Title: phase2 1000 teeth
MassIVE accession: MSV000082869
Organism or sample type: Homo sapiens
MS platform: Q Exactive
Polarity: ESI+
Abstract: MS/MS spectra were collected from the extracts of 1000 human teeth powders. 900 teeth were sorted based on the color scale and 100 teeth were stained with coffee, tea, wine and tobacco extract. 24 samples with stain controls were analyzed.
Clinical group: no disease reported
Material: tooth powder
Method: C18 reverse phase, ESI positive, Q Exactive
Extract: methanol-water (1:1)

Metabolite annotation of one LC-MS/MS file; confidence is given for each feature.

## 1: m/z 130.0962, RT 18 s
112.0859 100 C5H10N3+ loss of H2O
130.0962 56 precursor
98.0704 16 C4H8N3+ loss of CH4O
84.0801 5
Interpretation: Composition C5H12N3O+; not identified further. Confidence 1.00.
Structure candidates for C5H11N3O [M+H]+, most likely first: 4-guanidinobutanal, N=C(N)NCCCC=O (0.25); 2-hydroxypyrrolidine-1-carboximidamide, N=C(N)N1CCCC1O (0.09); CN1C(N)=NCCC1O (in silico) (0.04); 2-(4,5-dihydro-1H-imidazol-2-ylamino)ethanol, OCCNC1=NCCN1 (0.04); 2-(2-amino-4,5-dihydroimidazol-1-yl)ethanol, NC1=NCCN1CCO (0.04); none of these (0.54)

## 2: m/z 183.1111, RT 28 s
183.1106 100 precursor
165.1008 43 C9H13N2O+ loss of H2O
153.1009 26 C8H13N2O+ loss of CH2O
151.0853 14 C8H11N2O+ loss of CH4O
113.9627 13
137.1061 11 C8H13N2+ loss of CH2O2
123.0906 11 C7H11N2+ loss of C2H4O2
137.0695 10 C7H9N2O+ loss of C2H6O
124.0747 10 C7H10NO+ loss of C2H5NO
100.0748 9 C5H10NO+ loss of C4H5NO
138.0903 8 C8H12NO+ loss of CH3NO
98.0592 7 C5H8NO+ loss of C4H7NO
166.0839 7 C9H12NO2+ loss of NH3
165.0637 7
131.9731 6
84.0801 5 C5H10N+ loss of C4H5NO2
86.0594 5 C4H8NO+ loss of C5H7NO
138.1264 5
113.0700 5 C5H9N2O+ loss of C4H6O
155.1167 4 C8H15N2O+ loss of CO
159.9678 4
166.1212 4
Interpretation: Ion C9H15N2O2+, likely [M+H]+ of C9H14N2O2; structure open. Confidence 0.80.

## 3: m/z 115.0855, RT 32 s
115.0856 100 precursor
98.0592 78 C5H8NO+ loss of NH3
87.0434 9
98.0955 5
Interpretation: Composition C5H11N2O+; not identified further. Confidence 1.00.

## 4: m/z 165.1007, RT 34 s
165.1005 100 precursor
120.0797 98 C8H10N+ loss of CH3NO
147.0903 9 C9H11N2+ loss of H2O
137.1060 7 C8H13N2+ loss of CO
137.0697 5 C7H9N2O+ loss of C2H4
147.0538 5
123.0905 4 C7H11N2+ loss of C2H2O
148.0745 4 C9H10NO+ loss of NH3
Interpretation: Composition C9H13N2O+; not identified further. Confidence 1.00.

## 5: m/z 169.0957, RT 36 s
169.0956 100 precursor
127.0854 58 C6H11N2O+ loss of C2H2O
151.0851 40 C8H11N2O+ loss of H2O
94.0279 37 C5H4NO+ loss of C3H9NO
124.0746 28 C7H10NO+ loss of CH3NO
110.0591 18 C6H8NO+ loss of C2H5NO
152.0693 18 C8H10NO2+ loss of NH3
141.1009 18 C7H13N2O+ loss of CO
123.0905 16 C7H11N2+ loss of CH2O2
152.1057 16
98.0592 11 C5H8NO+ loss of C3H5NO
82.0646 10 C5H8N+ loss of C3H5NO2
99.0908 10 C5H11N2+ loss of C3H2O2
151.1215 9
100.0748 8 C5H10NO+ loss of C3H3NO
113.0699 7 C5H9N2O+ loss of C3H4O
84.0802 7 C5H10N+ loss of C3H3NO2
123.0541 5 C6H7N2O+ loss of C2H6O
124.1109 5
96.0435 5 C5H6NO+ loss of C3H7NO
96.0798 5 C6H10N+ loss of C2H3NO2
115.0855 5 C5H11N2O+ loss of C3H2O
Interpretation: Composition C8H13N2O2+; not identified further. Confidence 1.00.

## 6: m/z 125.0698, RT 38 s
125.0698 100 precursor
80.0489 13 C5H6N+ loss of CH3NO
97.0752 6 C5H9N2+ loss of CO
83.0598 5 C4H7N2+ loss of C2H2O
82.0645 3 C5H8N+ loss of HNCO
107.0594 3 C6H7N2+ loss of H2O
84.0801 2
97.0388 2 C4H5N2O+ loss of C2H4
110.0466 1 C5H6N2O+•
98.0591 1 C5H8NO+ loss of HCN
108.0798 1
108.0433 1 C6H6NO+ loss of NH3
96.0673 1
110.0827 1
82.0519 1
84.0437 1 C4H6NO+ loss of C2H3N
Interpretation: Ion C6H9N2O+, likely [M+H]+ of C6H8N2O; structure open. Confidence 0.96.
Structure candidates for C6H8N2O [M+H]+, most likely first: 5-ethyl-1H-pyrimidin-2-one, CCc1cnc(=O)[nH]c1 (0.10); 5-prop-2-enyl-1H-imidazol-4-ol, C=CCc1[nH]cnc1O (0.04); none of these (0.86)

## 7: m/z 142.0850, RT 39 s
142.0851 100 precursor
124.0746 42 C7H10NO+ loss of H2O
114.0903 41 C6H12NO+ loss of CO
110.0591 40 C6H8NO+ loss of CH4O
113.9627 38
100.0748 36 C5H10NO+ loss of C2H2O
96.0799 28 C6H10N+ loss of CH2O2
82.0645 21 C5H8N+ loss of C2H4O2
131.9730 20
90.9469 20
125.0587 12 C7H9O2+ loss of NH3
85.0641 11 C5H9O+ loss of C2H3NO
97.0639 11 C6H9O+ loss of CH3NO
98.0592 10 C5H8NO+ loss of C2H4O
124.0382 9
96.0436 7 C5H6NO+ loss of C2H6O
83.0485 7 C5H7O+ loss of C2H5NO
100.0939 7
108.9573 7
81.0693 6 C6H9+ loss of CH3NO2
79.0537 5 C6H7+ loss of CH5NO2
88.0750 4 C4H10NO+ loss of C3H2O
Interpretation: Composition C7H12NO2+; not identified further. Confidence 0.98.

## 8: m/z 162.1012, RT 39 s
162.1010 100 precursor
95.0595 22 C5H7N2+ loss of C4H5N
135.0904 3 C8H11N2+ loss of HCN
81.0442 3 C4H5N2+ loss of C5H7N
84.9591 3
80.0489 2 C5H6N+ loss of C4H6N2
83.0598 2 C4H7N2+ loss of C5H5N
147.0776 2
145.0743 2 C9H9N2+ loss of NH3
134.0699 2 C7H8N3+ loss of C2H4
122.0828 1
94.0644 1 C6H8N+ loss of C3H4N2
120.0546 1 C6H6N3+ loss of C3H6
118.0640 1 C8H8N+ loss of CH4N2
121.0751 1 C7H9N2+ loss of C2H3N
133.0620 1
82.0519 1
Interpretation: Composition C9H12N3+; not identified further. Confidence 0.99.

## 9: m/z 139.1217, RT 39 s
139.1216 100 precursor
122.0953 22 C8H12N+ loss of NH3
96.0799 18 C6H10N+ loss of C2H5N
94.0643 15 C6H8N+ loss of C2H7N
122.0589 12
80.0489 11 C5H6N+ loss of C3H9N
111.0907 10 C6H11N2+ loss of C2H4
98.0591 6
97.0751 6 C5H9N2+ loss of C3H6
112.0747 5
82.0645 5 C5H8N+ loss of C3H7N
121.0748 4
96.0673 4
111.0544 3
124.0619 3
85.0754 2 C4H9N2+ loss of C4H6
83.0598 2 C4H7N2+ loss of C4H8
96.0435 2
108.0434 2
84.0801 1 C5H10N+ loss of C3H5N
79.0536 1 C6H7+ loss of C2H8N2
81.0330 1
Interpretation: Ion C8H15N2+, likely [M+H]+ of C8H14N2; structure open. Confidence 0.91.

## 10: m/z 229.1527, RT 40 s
229.1529 100 precursor
116.0696 47 C5H10NO2+
86.0958 23 C5H12N+
112.0747 20 C6H10NO+
183.1112 16 C9H15N2O2+ loss of C2H6O
129.1010 16 C6H13N2O+
130.1048 15
183.1474 10 C10H19N2O+ loss of CH2O2
211.1062 10
140.0692 10 C7H10NO2+ loss of C4H11NO
115.0855 9 C5H11N2O+
84.0801 8 C5H10N+
84.0438 7 C4H6NO+
100.0748 6 C5H10NO+
144.0642 6 C6H10NO3+ loss of C5H11N
98.0592 5 C5H8NO+
197.0895 5
211.1399 4
114.0542 4 C5H8NO2+
86.0594 4 C4H8NO+
212.1073 3
151.0376 3
Interpretation: Ion C11H21N2O3+, likely [M+H]+ of C11H20N2O3; structure open. Confidence 0.94.
Structure candidates for C11H20N2O3 [M+H]+, most likely first: Leucylproline, CC(C)CC(N)C(=O)N1CCCC1C(=O)O (0.05); Pro-ile, CCC(C)C(NC(=O)C1CCCN1)C(=O)O (0.04); H-Ile-Pro-OH, CCC(C)C(N)C(=O)N1CCCC1C(=O)O (0.04); none of these (0.87)

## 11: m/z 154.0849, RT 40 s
154.0852 100 precursor
84.0802 45 C5H10N+ loss of C3H2O2
126.0902 43 C7H12NO+ loss of CO
136.0745 40 C8H10NO+ loss of H2O
109.0752 37
112.0747 14 C6H10NO+ loss of C2H2O
109.0639 12 C7H9O+ loss of CH3NO
108.0798 12 C7H10N+ loss of CH2O2
96.0436 11 C5H6NO+ loss of C3H6O
110.0591 10 C6H8NO+ loss of C2H4O
137.0587 9 C8H9O2+ loss of NH3
108.0434 9 C6H6NO+ loss of C2H6O
126.0539 7 C6H8NO2+ loss of C2H4
137.0951 7
82.0645 6 C5H8N+ loss of C3H4O2
81.0693 5 C6H9+ loss of C2H3NO2
127.0856 5
98.0957 4 C6H12N+ loss of C2O2
137.1063 4
94.0644 4 C6H8N+ loss of C2H4O2
84.0437 4 C4H6NO+ loss of C4H6O
113.0701 3
Interpretation: Composition C8H12NO2+; not identified further. Confidence 0.98.

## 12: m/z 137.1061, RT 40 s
137.1060 100 precursor
109.0751 39 C6H9N2+ loss of C2H4
94.0643 10 C6H8N+ loss of C2H5N
120.0797 7 C8H10N+ loss of NH3
95.0595 6 C5H7N2+ loss of C3H6
110.0591 5
82.0646 4 C5H8N+ loss of C3H5N
96.0435 3
80.0489 3 C5H6N+ loss of C3H7N
81.0441 3 C4H5N2+ loss of C4H8
92.0487 3 C6H6N+ loss of C2H7N
119.0593 2
120.0433 2
122.0826 2
Interpretation: Composition C8H13N2+; not identified further. Confidence 1.00.
